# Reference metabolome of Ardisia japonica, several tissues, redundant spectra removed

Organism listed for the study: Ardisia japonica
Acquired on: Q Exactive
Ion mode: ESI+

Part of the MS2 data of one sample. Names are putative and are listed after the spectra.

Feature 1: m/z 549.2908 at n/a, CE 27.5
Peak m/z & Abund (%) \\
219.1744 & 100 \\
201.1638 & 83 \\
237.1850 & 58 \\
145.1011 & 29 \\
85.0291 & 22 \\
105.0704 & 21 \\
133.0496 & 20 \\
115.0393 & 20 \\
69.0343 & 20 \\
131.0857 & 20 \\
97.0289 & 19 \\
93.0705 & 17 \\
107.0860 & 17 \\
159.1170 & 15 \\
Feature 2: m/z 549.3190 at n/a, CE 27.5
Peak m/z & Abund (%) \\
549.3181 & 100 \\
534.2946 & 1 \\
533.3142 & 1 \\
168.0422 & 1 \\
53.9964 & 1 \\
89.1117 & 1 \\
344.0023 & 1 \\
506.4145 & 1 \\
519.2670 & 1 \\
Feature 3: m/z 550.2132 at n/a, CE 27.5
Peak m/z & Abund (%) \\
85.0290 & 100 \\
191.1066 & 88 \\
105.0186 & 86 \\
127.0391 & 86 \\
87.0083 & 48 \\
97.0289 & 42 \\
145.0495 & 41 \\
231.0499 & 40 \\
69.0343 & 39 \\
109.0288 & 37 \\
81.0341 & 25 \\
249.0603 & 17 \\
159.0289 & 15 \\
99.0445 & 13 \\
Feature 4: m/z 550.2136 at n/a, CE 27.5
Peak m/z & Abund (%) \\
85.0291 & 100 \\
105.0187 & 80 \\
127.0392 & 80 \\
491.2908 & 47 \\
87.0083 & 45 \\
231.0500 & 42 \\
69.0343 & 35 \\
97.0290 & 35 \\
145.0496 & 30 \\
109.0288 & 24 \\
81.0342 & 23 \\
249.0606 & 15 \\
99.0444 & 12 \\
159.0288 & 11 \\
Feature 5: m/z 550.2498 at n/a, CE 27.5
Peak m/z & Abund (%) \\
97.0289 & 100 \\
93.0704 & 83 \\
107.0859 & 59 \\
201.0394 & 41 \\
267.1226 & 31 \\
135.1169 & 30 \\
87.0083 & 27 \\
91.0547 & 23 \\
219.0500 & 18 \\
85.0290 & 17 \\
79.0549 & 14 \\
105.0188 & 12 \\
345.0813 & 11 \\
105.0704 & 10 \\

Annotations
1 (549.2908): Ion C26H45O12+, likely [M+H]+ of C26H44O12; structure open.
Peak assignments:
  69.0343 C4H5O+
  85.0291 C4H5O2+
  93.0705 C7H9+
  97.0289 C5H5O2+
  105.0704 C8H9+
  107.0860 C8H11+
  115.0393 C5H7O3+
  131.0857 C10H11+
  133.0496 C5H9O4+
  145.1011 C11H13+
  159.1170 C12H15+
  201.1638 C15H21+
  219.1744 C15H23O+
  237.1850 C15H25O2+
2 (549.3190): No confident match or formula.
3 (550.2132): Ion C23H36NO14+, likely [M+NH4]+ of C23H32O14; structure open. Likely class: Organooxygen compounds.
Peak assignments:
  69.0343 C4H5O+
  81.0341 C5H5O+
  85.0290 C4H5O2+
  87.0083 C3H3O3+
  97.0289 C5H5O2+
  99.0445 C5H7O2+
  105.0186 C3H5O4+
  109.0288 C6H5O2+
  127.0391 C6H7O3+
  145.0495 C6H9O4+
  159.0289 C6H7O5+
  191.1066 C12H15O2+
  231.0499 C9H11O7+
  249.0603 C9H13O8+
4 (550.2136): Ion C23H36NO14+, likely [M+NH4]+ of C23H32O14; structure open. Likely class: Organooxygen compounds. (p = 0.94).
Peak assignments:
  69.0343 C4H5O+
  81.0342 C5H5O+
  85.0291 C4H5O2+
  87.0083 C3H3O3+
  97.0290 C5H5O2+
  99.0444 C5H7O2+
  105.0187 C3H5O4+
  109.0288 C6H5O2+
  127.0392 C6H7O3+
  145.0496 C6H9O4+
  159.0288 C6H7O5+
  231.0500 C9H11O7+
  249.0606 C9H13O8+
5 (550.2498): Ion C24H40NO13+, likely [M+NH4]+ of C24H36O13; structure open. Likely class: Prenol lipids.
Peak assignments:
  79.0549 C6H7+
  85.0290 C4H5O2+
  87.0083 C3H3O3+
  91.0547 C7H7+
  93.0704 C7H9+
  97.0289 C5H5O2+
  105.0188 C3H5O4+
  105.0704 C8H9+
  107.0859 C8H11+
  135.1169 C10H15+
  201.0394 C8H9O6+
  219.0500 C8H11O7+
  267.1226 C14H19O5+
  345.0813 C14H17O10+
